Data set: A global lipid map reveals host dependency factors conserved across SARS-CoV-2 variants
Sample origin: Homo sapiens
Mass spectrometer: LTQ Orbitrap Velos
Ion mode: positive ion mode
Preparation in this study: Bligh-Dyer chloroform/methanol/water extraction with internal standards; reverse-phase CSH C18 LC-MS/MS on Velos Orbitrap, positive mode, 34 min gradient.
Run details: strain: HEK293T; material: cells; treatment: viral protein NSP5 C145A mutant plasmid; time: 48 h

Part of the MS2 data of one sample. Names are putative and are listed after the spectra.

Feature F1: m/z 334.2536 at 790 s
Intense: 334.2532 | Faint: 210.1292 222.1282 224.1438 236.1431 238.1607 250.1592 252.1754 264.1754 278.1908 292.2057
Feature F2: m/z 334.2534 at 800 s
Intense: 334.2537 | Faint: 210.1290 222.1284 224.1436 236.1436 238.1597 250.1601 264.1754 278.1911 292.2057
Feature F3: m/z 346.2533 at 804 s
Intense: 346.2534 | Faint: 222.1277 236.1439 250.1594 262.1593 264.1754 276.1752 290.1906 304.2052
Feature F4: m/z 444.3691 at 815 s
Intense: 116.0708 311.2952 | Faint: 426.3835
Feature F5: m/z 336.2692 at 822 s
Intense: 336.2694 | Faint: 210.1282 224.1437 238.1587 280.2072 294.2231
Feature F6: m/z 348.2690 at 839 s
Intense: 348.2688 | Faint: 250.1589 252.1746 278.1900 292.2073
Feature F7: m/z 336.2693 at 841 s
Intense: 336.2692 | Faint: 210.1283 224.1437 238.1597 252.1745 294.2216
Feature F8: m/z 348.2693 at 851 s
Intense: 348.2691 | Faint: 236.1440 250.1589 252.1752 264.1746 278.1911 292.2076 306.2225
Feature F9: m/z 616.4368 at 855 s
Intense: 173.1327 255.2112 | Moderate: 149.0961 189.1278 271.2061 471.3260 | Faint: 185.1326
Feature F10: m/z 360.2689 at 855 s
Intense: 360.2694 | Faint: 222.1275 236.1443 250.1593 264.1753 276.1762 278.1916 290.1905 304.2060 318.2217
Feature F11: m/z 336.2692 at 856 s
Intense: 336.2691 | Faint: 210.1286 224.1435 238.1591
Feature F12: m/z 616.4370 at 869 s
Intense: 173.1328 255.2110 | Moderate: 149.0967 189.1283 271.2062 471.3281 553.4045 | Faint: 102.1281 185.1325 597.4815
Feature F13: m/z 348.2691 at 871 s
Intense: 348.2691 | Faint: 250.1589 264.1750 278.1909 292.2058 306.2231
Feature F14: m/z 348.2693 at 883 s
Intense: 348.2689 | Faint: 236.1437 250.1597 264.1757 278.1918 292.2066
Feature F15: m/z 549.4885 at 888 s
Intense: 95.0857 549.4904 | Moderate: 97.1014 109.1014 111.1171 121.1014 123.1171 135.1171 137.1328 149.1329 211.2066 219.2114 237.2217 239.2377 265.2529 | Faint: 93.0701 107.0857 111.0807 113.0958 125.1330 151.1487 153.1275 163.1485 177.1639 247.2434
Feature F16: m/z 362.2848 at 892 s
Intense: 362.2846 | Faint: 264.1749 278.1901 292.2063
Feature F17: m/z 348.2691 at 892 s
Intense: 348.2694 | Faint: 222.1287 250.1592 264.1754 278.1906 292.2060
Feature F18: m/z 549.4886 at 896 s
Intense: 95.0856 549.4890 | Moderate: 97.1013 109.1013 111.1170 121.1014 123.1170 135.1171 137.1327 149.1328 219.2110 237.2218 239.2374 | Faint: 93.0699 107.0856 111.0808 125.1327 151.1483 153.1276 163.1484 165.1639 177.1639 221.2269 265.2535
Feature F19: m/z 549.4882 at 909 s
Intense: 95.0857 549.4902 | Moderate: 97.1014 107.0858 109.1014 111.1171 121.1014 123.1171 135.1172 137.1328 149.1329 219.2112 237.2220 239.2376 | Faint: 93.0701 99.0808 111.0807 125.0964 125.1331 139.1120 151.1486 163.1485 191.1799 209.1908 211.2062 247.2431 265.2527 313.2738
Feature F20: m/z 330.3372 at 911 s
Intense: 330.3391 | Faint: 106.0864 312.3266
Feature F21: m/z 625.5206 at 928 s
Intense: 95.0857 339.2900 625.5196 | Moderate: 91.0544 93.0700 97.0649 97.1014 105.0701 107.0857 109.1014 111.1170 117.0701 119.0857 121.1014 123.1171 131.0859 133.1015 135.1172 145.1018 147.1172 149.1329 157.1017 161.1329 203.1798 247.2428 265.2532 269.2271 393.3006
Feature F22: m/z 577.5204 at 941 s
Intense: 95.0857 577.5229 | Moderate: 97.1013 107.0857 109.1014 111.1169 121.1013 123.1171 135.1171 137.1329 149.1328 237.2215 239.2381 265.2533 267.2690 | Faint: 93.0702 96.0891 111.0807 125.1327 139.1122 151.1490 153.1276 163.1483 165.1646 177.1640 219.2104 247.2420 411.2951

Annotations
F1 (334.2536): Composition C24H32N+; not identified further.
Assigned peaks: 222.1282 C16H16N+ loss of C8H16; 224.1438 C16H18N+ loss of C8H14; 236.1431 C17H18N+ loss of C7H14; 250.1592 C18H20N+ loss of C6H12; 252.1754 C18H22N+ loss of C6H10; 264.1754 C19H22N+ loss of C5H10; 278.1908 C20H24N+ loss of C4H8; 292.2057 C21H26N+ loss of C3H6; 334.2532 precursor
F2 (334.2534): Composition C24H32N+; not identified further. Estimated probability 0.99.
Assigned peaks: 210.1290 C15H16N+ loss of C9H16; 222.1284 C16H16N+ loss of C8H16; 224.1436 C16H18N+ loss of C8H14; 236.1436 C17H18N+ loss of C7H14; 238.1597 C17H20N+ loss of C7H12; 250.1601 C18H20N+ loss of C6H12; 264.1754 C19H22N+ loss of C5H10; 278.1911 C20H24N+ loss of C4H8; 292.2057 C21H26N+ loss of C3H6; 334.2537 precursor
F3 (346.2533): Composition C25H32N+; not identified further.
Assigned peaks: 222.1277 C16H16N+ loss of C9H16; 236.1439 C17H18N+ loss of C8H14; 250.1594 C18H20N+ loss of C7H12; 262.1593 C19H20N+ loss of C6H12; 264.1754 C19H22N+ loss of C6H10; 276.1752 C20H22N+ loss of C5H10; 290.1906 C21H24N+ loss of C4H8; 304.2052 C22H26N+ loss of C3H6; 346.2534 precursor
F4 (444.3691): Likely formula C25H49NO5 ([M+H]+, ion C25H50NO5+). Estimated probability 0.94.
Assigned peaks: 116.0708 C5H10NO2+; 311.2952 C20H39O2+ loss of C5H11NO3
F5 (336.2692): Composition C24H34N+; not identified further. Estimated probability 1.00.
Assigned peaks: 210.1282 C15H16N+ loss of C9H18; 224.1437 C16H18N+ loss of C8H16; 238.1587 C17H20N+ loss of C7H14; 280.2072 C20H26N+ loss of C4H8; 294.2231 C21H28N+ loss of C3H6; 336.2694 precursor
F6 (348.2690): Composition C25H34N+; not identified further.
Possible structures for C25H33N [M+H]+ (probability): C=CC1=CN2C(=CC1=C)c1cc(CC)c(CCC)cc1CC2C(C)(C)C (7%); C=C(C)C1=CN2C(=CC1=C)c1cc(C)c(CCC)cc1CC2C(C)(C)C (4%); none of these (89%)
Assigned peaks: 250.1589 C18H20N+ loss of C7H14; 252.1746 C18H22N+ loss of C7H12; 278.1900 C20H24N+ loss of C5H10; 292.2073 C21H26N+ loss of C4H8; 348.2688 precursor
F7 (336.2693): Composition C24H34N+; not identified further. Estimated probability 1.00.
Assigned peaks: 210.1283 C15H16N+ loss of C9H18; 224.1437 C16H18N+ loss of C8H16; 238.1597 C17H20N+ loss of C7H14; 252.1745 C18H22N+ loss of C6H12; 294.2216 C21H28N+ loss of C3H6; 336.2692 precursor
F8 (348.2693): Composition C25H34N+; not identified further. Estimated probability 0.99.
Assigned peaks: 236.1440 C17H18N+ loss of C8H16; 250.1589 C18H20N+ loss of C7H14; 252.1752 C18H22N+ loss of C7H12; 264.1746 C19H22N+ loss of C6H12; 278.1911 C20H24N+ loss of C5H10; 292.2076 C21H26N+ loss of C4H8; 306.2225 C22H28N+ loss of C3H6; 348.2691 precursor
F9 (616.4368): Likely formula C40H54O4 ([M+NH4]+, ion C40H58NO4+). Likely class: Prenol lipids. Estimated probability 0.92.
Assigned peaks: 149.0961 C10H13O+; 173.1327 C13H17+; 185.1326 C14H17+; 189.1278 C13H17O+; 255.2112 C19H27+; 271.2061 C19H27O+; 471.3260 C33H43O2+ loss of C7H15NO2
F10 (360.2689): Composition C26H34N+; not identified further. Estimated probability 1.00.
Assigned peaks: 222.1275 C16H16N+ loss of C10H18; 236.1443 C17H18N+ loss of C9H16; 250.1593 C18H20N+ loss of C8H14; 264.1753 C19H22N+ loss of C7H12; 276.1762 C20H22N+ loss of C6H12; 278.1916 C20H24N+ loss of C6H10; 290.1905 C21H24N+ loss of C5H10; 304.2060 C22H26N+ loss of C4H8; 318.2217 C23H28N+ loss of C3H6; 360.2694 precursor
F11 (336.2692): Composition C24H34N+; not identified further. Estimated probability 1.00.
Assigned peaks: 210.1286 C15H16N+ loss of C9H18; 224.1435 C16H18N+ loss of C8H16; 238.1591 C17H20N+ loss of C7H14; 336.2691 precursor
F12 (616.4370): Likely formula C40H54O4 ([M+NH4]+, ion C40H58NO4+). Likely class: Prenol lipids.
Assigned peaks: 149.0967 C10H13O+; 173.1328 C13H17+; 185.1325 C14H17+; 189.1283 C13H17O+; 255.2110 C19H27+; 271.2062 C19H27O+; 471.3281 C33H43O2+ loss of C7H15NO2; 553.4045 C39H53O2+ loss of CH5NO2
F13 (348.2691): Composition C25H34N+; not identified further. Estimated probability 0.99.
Assigned peaks: 250.1589 C18H20N+ loss of C7H14; 264.1750 C19H22N+ loss of C6H12; 278.1909 C20H24N+ loss of C5H10; 292.2058 C21H26N+ loss of C4H8; 306.2231 C22H28N+ loss of C3H6; 348.2691 precursor
F14 (348.2693): Composition C25H34N+; not identified further. Estimated probability 0.99.
Assigned peaks: 236.1437 C17H18N+ loss of C8H16; 250.1597 C18H20N+ loss of C7H14; 264.1757 C19H22N+ loss of C6H12; 278.1918 C20H24N+ loss of C5H10; 292.2066 C21H26N+ loss of C4H8; 348.2689 precursor
F15 (549.4885): Likely formula C35H66O5 ([M+H-H2O]+, ion C35H65O4+). Likely class: Glycerolipids.
Assigned peaks: 93.0701 C7H9+; 95.0857 C7H11+; 97.1014 C7H13+; 107.0857 C8H11+; 109.1014 C8H13+; 111.0807 C7H11O+; 111.1171 C8H15+; 113.0958 C7H13O+; 121.1014 C9H13+; 123.1171 C9H15+; 125.1330 C9H17+; 135.1171 C10H15+; 137.1328 C10H17+; 149.1329 C11H17+; 151.1487 C11H19+; 153.1275 C10H17O+; 163.1485 C12H19+; 177.1639 C13H21+; 211.2066 C14H27O+; 219.2114 C16H27+; 237.2217 C16H29O+; 239.2377 C16H31O+; 247.2434 C18H31+; 265.2529 C18H33O+; 549.4904 precursor
F16 (362.2848): Composition C26H36N+; not identified further.
Possible structures for C26H35N [M+H]+ (probability): Cc1nccc2c3c4c5c(c12)CCCC5CCCCCCCC4CCCC3 (14%); 4-[5-(3,7-dimethylocta-2,6-dienyl)-2-pentylphenyl]pyridine, CCCCCc1ccc(CC=C(C)CCC=C(C)C)cc1-c1ccncc1 (5%); none of these (81%)
Assigned peaks: 264.1749 C19H22N+ loss of C7H14; 278.1901 C20H24N+ loss of C6H12; 292.2063 C21H26N+ loss of C5H10; 362.2846 precursor
F17 (348.2691): Composition C25H34N+; not identified further.
Assigned peaks: 222.1287 C16H16N+ loss of C9H18; 250.1592 C18H20N+ loss of C7H14; 264.1754 C19H22N+ loss of C6H12; 278.1906 C20H24N+ loss of C5H10; 292.2060 C21H26N+ loss of C4H8; 348.2694 precursor
F18 (549.4886): Likely formula C35H66O5 ([M+H-H2O]+, ion C35H65O4+). Likely class: Glycerolipids. Estimated probability 0.92.
Assigned peaks: 93.0699 C7H9+; 95.0856 C7H11+; 97.1013 C7H13+; 107.0856 C8H11+; 109.1013 C8H13+; 111.0808 C7H11O+; 111.1170 C8H15+; 121.1014 C9H13+; 123.1170 C9H15+; 125.1327 C9H17+; 135.1171 C10H15+; 137.1327 C10H17+; 149.1328 C11H17+; 151.1483 C11H19+; 153.1276 C10H17O+; 163.1484 C12H19+; 165.1639 C12H21+; 177.1639 C13H21+; 219.2110 C16H27+; 221.2269 C16H29+; 237.2218 C16H29O+; 239.2374 C16H31O+; 265.2535 C18H33O+; 549.4890 precursor
F19 (549.4882): Composition C35H65O4+; not identified further. Likely class: Glycerolipids. Estimated probability 0.99.
Assigned peaks: 93.0701 C7H9+; 95.0857 C7H11+; 97.1014 C7H13+; 99.0808 C6H11O+; 107.0858 C8H11+; 109.1014 C8H13+; 111.0807 C7H11O+; 111.1171 C8H15+; 121.1014 C9H13+; 123.1171 C9H15+; 125.0964 C8H13O+; 125.1331 C9H17+; 135.1172 C10H15+; 137.1328 C10H17+; 139.1120 C9H15O+; 149.1329 C11H17+; 151.1486 C11H19+; 163.1485 C12H19+; 191.1799 C14H23+; 209.1908 C14H25O+; 211.2062 C14H27O+; 219.2112 C16H27+; 237.2220 C16H29O+; 239.2376 C16H31O+; 247.2431 C18H31+; 265.2527 C18H33O+; 313.2738 C19H37O3+; 549.4902 precursor
F20 (330.3372): Composition C20H44NO2+; not identified further.
Assigned peaks: 312.3266 C20H42NO+ loss of H2O; 330.3391 precursor
F21 (625.5206): Likely formula C41H70O5 ([M+H-H2O]+, ion C41H69O4+). Likely class: Glycerolipids. Estimated probability 0.98.
Assigned peaks: 91.0544 C7H7+; 93.0700 C7H9+; 95.0857 C7H11+; 97.0649 C6H9O+; 97.1014 C7H13+; 105.0701 C8H9+; 107.0857 C8H11+; 109.1014 C8H13+; 111.1170 C8H15+; 117.0701 C9H9+; 119.0857 C9H11+; 121.1014 C9H13+; 123.1171 C9H15+; 131.0859 C10H11+; 133.1015 C10H13+; 135.1172 C10H15+; 145.1018 C11H13+; 147.1172 C11H15+; 149.1329 C11H17+; 157.1017 C12H13+; 161.1329 C12H17+; 203.1798 C15H23+; 247.2428 C18H31+; 265.2532 C18H33O+; 269.2271 C20H29+; 339.2900 C21H39O3+; 393.3006 C24H41O4+; 625.5196 precursor
F22 (577.5204): Composition C37H69O4+; not identified further. Likely class: Glycerolipids. Estimated probability 1.00.
Assigned peaks: 93.0702 C7H9+; 95.0857 C7H11+; 97.1013 C7H13+; 107.0857 C8H11+; 109.1014 C8H13+; 111.0807 C7H11O+; 111.1169 C8H15+; 121.1013 C9H13+; 123.1171 C9H15+; 125.1327 C9H17+; 135.1171 C10H15+; 137.1329 C10H17+; 139.1122 C9H15O+; 149.1328 C11H17+; 151.1490 C11H19+; 153.1276 C10H17O+; 163.1483 C12H19+; 165.1646 C12H21+; 177.1640 C13H21+; 219.2104 C16H27+; 237.2215 C16H29O+; 239.2381 C16H31O+; 247.2420 C18H31+; 265.2533 C18H33O+; 267.2690 C18H35O+; 577.5229 precursor
